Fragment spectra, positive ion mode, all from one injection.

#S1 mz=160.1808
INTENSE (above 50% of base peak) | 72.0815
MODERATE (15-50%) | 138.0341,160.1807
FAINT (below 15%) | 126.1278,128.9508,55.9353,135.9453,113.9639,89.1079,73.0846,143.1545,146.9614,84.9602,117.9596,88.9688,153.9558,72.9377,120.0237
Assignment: Ion formula C8H22N3+; adduct and structure open. Class: Organonitrogen compounds. Retention time: 28.2 min.
Peak formulas, by exact mass: m/z 72.0815 C4H10N+ loss of C4H12N2 | m/z 89.1079 C4H13N2+ loss of C4H9N | m/z 143.1545 C8H19N2+ loss of NH3 | m/z 160.1807 C8H22N3+ precursor

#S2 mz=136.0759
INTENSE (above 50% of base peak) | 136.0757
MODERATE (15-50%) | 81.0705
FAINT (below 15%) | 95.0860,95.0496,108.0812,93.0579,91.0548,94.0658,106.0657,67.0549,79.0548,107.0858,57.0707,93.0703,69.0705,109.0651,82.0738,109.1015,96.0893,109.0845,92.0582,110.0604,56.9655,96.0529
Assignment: Ion formula C8H10NO+; adduct and structure open. Retention time: 29.5 min.
Peak formulas, by exact mass: m/z 67.0549 C5H7+ loss of C3H3NO | m/z 69.0705 C5H9+ loss of C3HNO | m/z 79.0548 C6H7+ loss of C2H3NO | m/z 81.0705 C6H9+ loss of C2HNO | m/z 91.0548 C7H7+ loss of CH3NO | m/z 93.0579 C6H7N+• | m/z 93.0703 C7H9+ loss of HNCO | m/z 94.0658 C6H8N+ loss of C2H2O | m/z 95.0496 C6H7O+ loss of C2H3N | m/z 106.0657 C7H8N+ loss of CH2O | m/z 108.0812 C7H10N+ loss of CO | m/z 109.0651 C7H9O+ loss of HCN | m/z 136.0757 C8H10NO+ precursor

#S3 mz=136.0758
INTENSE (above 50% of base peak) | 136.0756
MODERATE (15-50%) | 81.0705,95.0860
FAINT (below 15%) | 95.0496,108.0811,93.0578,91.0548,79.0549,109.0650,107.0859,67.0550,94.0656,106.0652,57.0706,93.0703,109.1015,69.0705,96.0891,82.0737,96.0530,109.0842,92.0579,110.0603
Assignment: Ion formula C8H10NO+; adduct and structure open. Retention time: 29.1 min.
Peak formulas, by exact mass: m/z 67.0550 C5H7+ loss of C3H3NO | m/z 69.0705 C5H9+ loss of C3HNO | m/z 79.0549 C6H7+ loss of C2H3NO | m/z 81.0705 C6H9+ loss of C2HNO | m/z 91.0548 C7H7+ loss of CH3NO | m/z 93.0578 C6H7N+• | m/z 93.0703 C7H9+ loss of HNCO | m/z 94.0656 C6H8N+ loss of C2H2O | m/z 95.0496 C6H7O+ loss of C2H3N | m/z 106.0652 C7H8N+ loss of CH2O | m/z 108.0811 C7H10N+ loss of CO | m/z 109.0650 C7H9O+ loss of HCN | m/z 136.0756 C8H10NO+ precursor

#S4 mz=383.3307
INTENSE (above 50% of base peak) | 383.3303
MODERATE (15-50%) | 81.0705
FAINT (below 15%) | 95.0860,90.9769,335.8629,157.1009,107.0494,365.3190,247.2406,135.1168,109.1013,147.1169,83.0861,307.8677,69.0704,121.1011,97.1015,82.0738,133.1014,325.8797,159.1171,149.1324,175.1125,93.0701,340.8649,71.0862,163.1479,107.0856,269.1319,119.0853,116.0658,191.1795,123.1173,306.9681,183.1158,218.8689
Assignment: Ion formula C27H43O+; adduct and structure open. Class: Steroids and steroid derivatives. Retention time: 28.2 min.
Peak formulas, by exact mass: m/z 69.0704 C5H9+ | m/z 71.0862 C5H11+ | m/z 81.0705 C6H9+ | m/z 83.0861 C6H11+ | m/z 93.0701 C7H9+ | m/z 95.0860 C7H11+ | m/z 97.1015 C7H13+ | m/z 107.0494 C7H7O+ | m/z 107.0856 C8H11+ | m/z 109.1013 C8H13+ | m/z 119.0853 C9H11+ | m/z 121.1011 C9H13+ | m/z 123.1173 C9H15+ | m/z 133.1014 C10H13+ | m/z 135.1168 C10H15+ | m/z 147.1169 C11H15+ | m/z 149.1324 C11H17+ | m/z 157.1009 C12H13+ | m/z 159.1171 C12H15+ | m/z 163.1479 C12H19+ | m/z 175.1125 C12H15O+ | m/z 191.1795 C14H23+ loss of C13H20O | m/z 383.3303 C27H43O+ precursor
Candidates, with the chance of each: alfacalcidol, C=C1C(=CC=C2CCCC3(C)C2CCC3C(C)CCCC(C)C)CC(O)CC1O as [M+H-H2O]+ (0.10) | 24S,25-dihydroxycholesterol, CC(CCC(O)C(C)(C)O)C1CCC2C3CC=C4CC(O)CCC4(C)C3CCC12C as [M+H-2H2O]+ (0.04) | CC(C)=CCC(O)C(C)C1CCC2C3CC=C4CC(O)CCC4(C)C3CCC12C as [M+H-H2O]+ (0.04) | CC(C)CCCC(C)C1CCC2C3=CC=C4CC(=O)CCC4(C)C3CCC21C as [M+H]+ (0.04) | CC1=C(C)C1CC(C)C1CCC2C3CC=C4CC(O)CCC4(C)C3CCC12C as [M+H]+ (0.03) | none of these (0.75)

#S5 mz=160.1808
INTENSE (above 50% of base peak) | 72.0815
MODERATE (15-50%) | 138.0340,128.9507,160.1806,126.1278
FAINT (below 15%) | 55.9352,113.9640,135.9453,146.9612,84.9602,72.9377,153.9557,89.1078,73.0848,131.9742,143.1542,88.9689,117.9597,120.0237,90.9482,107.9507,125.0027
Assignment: Ion formula C8H22N3+; adduct and structure open. Class: Organonitrogen compounds. Retention time: 28.4 min.
Peak formulas, by exact mass: m/z 72.0815 C4H10N+ loss of C4H12N2 | m/z 89.1078 C4H13N2+ loss of C4H9N | m/z 143.1542 C8H19N2+ loss of NH3 | m/z 160.1806 C8H22N3+ precursor

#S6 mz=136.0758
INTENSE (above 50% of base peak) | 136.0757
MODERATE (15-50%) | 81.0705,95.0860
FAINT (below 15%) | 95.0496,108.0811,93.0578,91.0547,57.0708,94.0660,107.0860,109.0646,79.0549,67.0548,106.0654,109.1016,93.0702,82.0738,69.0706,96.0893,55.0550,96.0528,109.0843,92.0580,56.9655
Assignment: Ion formula C8H10NO+; adduct and structure open. Retention time: 30.0 min.
Peak formulas, by exact mass: m/z 67.0548 C5H7+ loss of C3H3NO | m/z 69.0706 C5H9+ loss of C3HNO | m/z 79.0549 C6H7+ loss of C2H3NO | m/z 81.0705 C6H9+ loss of C2HNO | m/z 91.0547 C7H7+ loss of CH3NO | m/z 93.0578 C6H7N+• | m/z 93.0702 C7H9+ loss of HNCO | m/z 94.0660 C6H8N+ loss of C2H2O | m/z 95.0496 C6H7O+ loss of C2H3N | m/z 106.0654 C7H8N+ loss of CH2O | m/z 108.0811 C7H10N+ loss of CO | m/z 109.0646 C7H9O+ loss of HCN | m/z 136.0757 C8H10NO+ precursor

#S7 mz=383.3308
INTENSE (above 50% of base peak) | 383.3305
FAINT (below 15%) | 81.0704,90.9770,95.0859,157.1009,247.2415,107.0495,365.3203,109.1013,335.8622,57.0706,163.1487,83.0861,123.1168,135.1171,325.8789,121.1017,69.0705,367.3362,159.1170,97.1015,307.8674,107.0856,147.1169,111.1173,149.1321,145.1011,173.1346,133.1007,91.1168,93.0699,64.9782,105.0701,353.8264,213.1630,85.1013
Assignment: Ion formula C27H43O+; adduct and structure open. Class: Steroids and steroid derivatives. Retention time: 29.2 min.
Peak formulas, by exact mass: m/z 57.0706 C4H9+ | m/z 69.0705 C5H9+ | m/z 81.0704 C6H9+ | m/z 83.0861 C6H11+ | m/z 85.1013 C6H13+ | m/z 93.0699 C7H9+ | m/z 95.0859 C7H11+ | m/z 97.1015 C7H13+ | m/z 105.0701 C8H9+ | m/z 107.0495 C7H7O+ | m/z 107.0856 C8H11+ | m/z 109.1013 C8H13+ | m/z 111.1173 C8H15+ | m/z 121.1017 C9H13+ | m/z 123.1168 C9H15+ | m/z 133.1007 C10H13+ | m/z 135.1171 C10H15+ | m/z 145.1011 C11H13+ | m/z 147.1169 C11H15+ | m/z 149.1321 C11H17+ | m/z 157.1009 C12H13+ | m/z 159.1170 C12H15+ | m/z 163.1487 C12H19+ | m/z 365.3203 C27H41+ loss of H2O | m/z 383.3305 C27H43O+ precursor
Candidates for C27H42O [M+H]+, with the chance of each: 3,5-cholestadien-7-one, CC(C)CCCC(C)C1CCC2C3C(=O)C=C4C=CCCC4(C)C3CCC12C (0.26) | CC(C)CCCC(C)C1CCC2C3=CC=C4CC(=O)CCC4(C)C3CCC21C (0.20) | none of these (0.54)

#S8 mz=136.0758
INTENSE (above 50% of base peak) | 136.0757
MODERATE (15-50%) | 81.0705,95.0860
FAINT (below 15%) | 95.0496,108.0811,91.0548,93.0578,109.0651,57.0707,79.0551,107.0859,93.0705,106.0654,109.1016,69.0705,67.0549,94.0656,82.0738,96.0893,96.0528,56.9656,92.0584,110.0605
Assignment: Ion formula C8H10NO+; adduct and structure open. Retention time: 29.6 min.
Peak formulas, by exact mass: m/z 67.0549 C5H7+ loss of C3H3NO | m/z 69.0705 C5H9+ loss of C3HNO | m/z 79.0551 C6H7+ loss of C2H3NO | m/z 81.0705 C6H9+ loss of C2HNO | m/z 91.0548 C7H7+ loss of CH3NO | m/z 93.0578 C6H7N+• | m/z 93.0705 C7H9+ loss of HNCO | m/z 94.0656 C6H8N+ loss of C2H2O | m/z 95.0496 C6H7O+ loss of C2H3N | m/z 106.0654 C7H8N+ loss of CH2O | m/z 108.0811 C7H10N+ loss of CO | m/z 109.0651 C7H9O+ loss of HCN | m/z 136.0757 C8H10NO+ precursor

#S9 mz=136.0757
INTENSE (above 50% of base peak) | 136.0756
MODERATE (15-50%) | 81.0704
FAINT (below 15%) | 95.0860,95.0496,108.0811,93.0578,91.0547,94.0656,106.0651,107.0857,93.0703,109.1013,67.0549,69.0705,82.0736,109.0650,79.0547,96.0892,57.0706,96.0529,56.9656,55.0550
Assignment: Ion formula C8H10NO+; adduct and structure open. Retention time: 28.9 min.
Peak formulas, by exact mass: m/z 67.0549 C5H7+ loss of C3H3NO | m/z 69.0705 C5H9+ loss of C3HNO | m/z 79.0547 C6H7+ loss of C2H3NO | m/z 81.0704 C6H9+ loss of C2HNO | m/z 91.0547 C7H7+ loss of CH3NO | m/z 93.0578 C6H7N+• | m/z 93.0703 C7H9+ loss of HNCO | m/z 94.0656 C6H8N+ loss of C2H2O | m/z 95.0496 C6H7O+ loss of C2H3N | m/z 106.0651 C7H8N+ loss of CH2O | m/z 108.0811 C7H10N+ loss of CO | m/z 109.0650 C7H9O+ loss of HCN | m/z 136.0756 C8H10NO+ precursor

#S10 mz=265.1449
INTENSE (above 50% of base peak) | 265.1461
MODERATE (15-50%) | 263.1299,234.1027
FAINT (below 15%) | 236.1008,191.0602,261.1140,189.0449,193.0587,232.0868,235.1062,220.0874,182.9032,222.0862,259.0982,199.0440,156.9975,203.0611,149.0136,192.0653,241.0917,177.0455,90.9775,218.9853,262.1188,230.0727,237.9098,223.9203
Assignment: Unknown. Retention time: 29.3 min.

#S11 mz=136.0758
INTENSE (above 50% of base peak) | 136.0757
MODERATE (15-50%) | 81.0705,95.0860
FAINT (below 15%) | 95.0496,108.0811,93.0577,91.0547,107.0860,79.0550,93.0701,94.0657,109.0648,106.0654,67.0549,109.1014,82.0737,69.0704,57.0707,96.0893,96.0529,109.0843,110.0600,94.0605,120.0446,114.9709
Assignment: Ion formula C8H10NO+; adduct and structure open. Retention time: 29.8 min.
Peak formulas, by exact mass: m/z 67.0549 C5H7+ loss of C3H3NO | m/z 69.0704 C5H9+ loss of C3HNO | m/z 79.0550 C6H7+ loss of C2H3NO | m/z 81.0705 C6H9+ loss of C2HNO | m/z 91.0547 C7H7+ loss of CH3NO | m/z 93.0577 C6H7N+• | m/z 93.0701 C7H9+ loss of HNCO | m/z 94.0657 C6H8N+ loss of C2H2O | m/z 95.0496 C6H7O+ loss of C2H3N | m/z 106.0654 C7H8N+ loss of CH2O | m/z 108.0811 C7H10N+ loss of CO | m/z 109.0648 C7H9O+ loss of HCN | m/z 136.0757 C8H10NO+ precursor

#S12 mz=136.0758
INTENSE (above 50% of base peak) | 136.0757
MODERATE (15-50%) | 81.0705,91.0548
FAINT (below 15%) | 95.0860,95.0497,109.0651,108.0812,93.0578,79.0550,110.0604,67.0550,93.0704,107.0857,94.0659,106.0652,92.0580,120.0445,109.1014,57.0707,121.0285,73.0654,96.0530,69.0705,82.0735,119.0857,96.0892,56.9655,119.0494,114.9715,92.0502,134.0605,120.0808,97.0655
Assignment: Ion formula C8H10NO+; adduct and structure open. Retention time: 29.3 min.
Peak formulas, by exact mass: m/z 67.0550 C5H7+ loss of C3H3NO | m/z 69.0705 C5H9+ loss of C3HNO | m/z 79.0550 C6H7+ loss of C2H3NO | m/z 81.0705 C6H9+ loss of C2HNO | m/z 91.0548 C7H7+ loss of CH3NO | m/z 93.0704 C7H9+ loss of HNCO | m/z 94.0659 C6H8N+ loss of C2H2O | m/z 95.0497 C6H7O+ loss of C2H3N | m/z 106.0652 C7H8N+ loss of CH2O | m/z 108.0812 C7H10N+ loss of CO | m/z 109.0651 C7H9O+ loss of HCN | m/z 110.0604 C6H8NO+ loss of C2H2 | m/z 120.0445 C7H6NO+ loss of CH4 | m/z 136.0757 C8H10NO+ precursor

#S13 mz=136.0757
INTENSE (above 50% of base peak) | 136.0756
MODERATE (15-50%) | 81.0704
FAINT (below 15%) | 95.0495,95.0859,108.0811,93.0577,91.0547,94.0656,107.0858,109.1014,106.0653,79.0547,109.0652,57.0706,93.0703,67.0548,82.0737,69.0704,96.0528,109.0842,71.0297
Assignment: Ion formula C8H10NO+; adduct and structure open. Retention time: 28.5 min.
Peak formulas, by exact mass: m/z 67.0548 C5H7+ loss of C3H3NO | m/z 69.0704 C5H9+ loss of C3HNO | m/z 79.0547 C6H7+ loss of C2H3NO | m/z 81.0704 C6H9+ loss of C2HNO | m/z 91.0547 C7H7+ loss of CH3NO | m/z 93.0577 C6H7N+• | m/z 93.0703 C7H9+ loss of HNCO | m/z 94.0656 C6H8N+ loss of C2H2O | m/z 95.0495 C6H7O+ loss of C2H3N | m/z 106.0653 C7H8N+ loss of CH2O | m/z 108.0811 C7H10N+ loss of CO | m/z 109.0652 C7H9O+ loss of HCN | m/z 136.0756 C8H10NO+ precursor

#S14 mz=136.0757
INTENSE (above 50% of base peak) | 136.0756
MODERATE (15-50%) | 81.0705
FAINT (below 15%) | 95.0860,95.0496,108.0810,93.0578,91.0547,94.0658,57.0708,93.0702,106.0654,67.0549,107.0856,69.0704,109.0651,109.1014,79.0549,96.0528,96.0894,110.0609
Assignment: Ion formula C8H10NO+; adduct and structure open. Retention time: 28.7 min.
Peak formulas, by exact mass: m/z 67.0549 C5H7+ loss of C3H3NO | m/z 69.0704 C5H9+ loss of C3HNO | m/z 79.0549 C6H7+ loss of C2H3NO | m/z 81.0705 C6H9+ loss of C2HNO | m/z 91.0547 C7H7+ loss of CH3NO | m/z 93.0578 C6H7N+• | m/z 93.0702 C7H9+ loss of HNCO | m/z 94.0658 C6H8N+ loss of C2H2O | m/z 95.0496 C6H7O+ loss of C2H3N | m/z 106.0654 C7H8N+ loss of CH2O | m/z 108.0810 C7H10N+ loss of CO | m/z 109.0651 C7H9O+ loss of HCN | m/z 136.0756 C8H10NO+ precursor

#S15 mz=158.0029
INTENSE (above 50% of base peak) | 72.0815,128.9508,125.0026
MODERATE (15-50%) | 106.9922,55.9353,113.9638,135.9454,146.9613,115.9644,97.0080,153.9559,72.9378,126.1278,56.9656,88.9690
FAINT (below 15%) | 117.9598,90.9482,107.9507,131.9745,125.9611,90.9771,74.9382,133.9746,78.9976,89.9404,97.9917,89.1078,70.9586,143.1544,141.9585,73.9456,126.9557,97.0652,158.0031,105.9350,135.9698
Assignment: No confident match or formula. Retention time: 28.5 min.

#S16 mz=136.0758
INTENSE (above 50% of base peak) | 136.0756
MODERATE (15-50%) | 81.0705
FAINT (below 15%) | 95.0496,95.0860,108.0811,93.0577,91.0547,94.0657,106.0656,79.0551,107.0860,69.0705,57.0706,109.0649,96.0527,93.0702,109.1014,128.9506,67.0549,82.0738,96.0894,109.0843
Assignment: Ion formula C8H10NO+; adduct and structure open. Retention time: 28.3 min.
Peak formulas, by exact mass: m/z 67.0549 C5H7+ loss of C3H3NO | m/z 69.0705 C5H9+ loss of C3HNO | m/z 79.0551 C6H7+ loss of C2H3NO | m/z 81.0705 C6H9+ loss of C2HNO | m/z 91.0547 C7H7+ loss of CH3NO | m/z 93.0577 C6H7N+• | m/z 93.0702 C7H9+ loss of HNCO | m/z 94.0657 C6H8N+ loss of C2H2O | m/z 95.0496 C6H7O+ loss of C2H3N | m/z 106.0656 C7H8N+ loss of CH2O | m/z 108.0811 C7H10N+ loss of CO | m/z 109.0649 C7H9O+ loss of HCN | m/z 136.0756 C8H10NO+ precursor

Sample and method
Organism or sample type: Streptomyces nojiriensis
MS platform: Q Exactive HF
Study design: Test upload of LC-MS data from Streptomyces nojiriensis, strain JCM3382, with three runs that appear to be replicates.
Strain: JCM3382
Data set: Test upload 20210730 test Data set
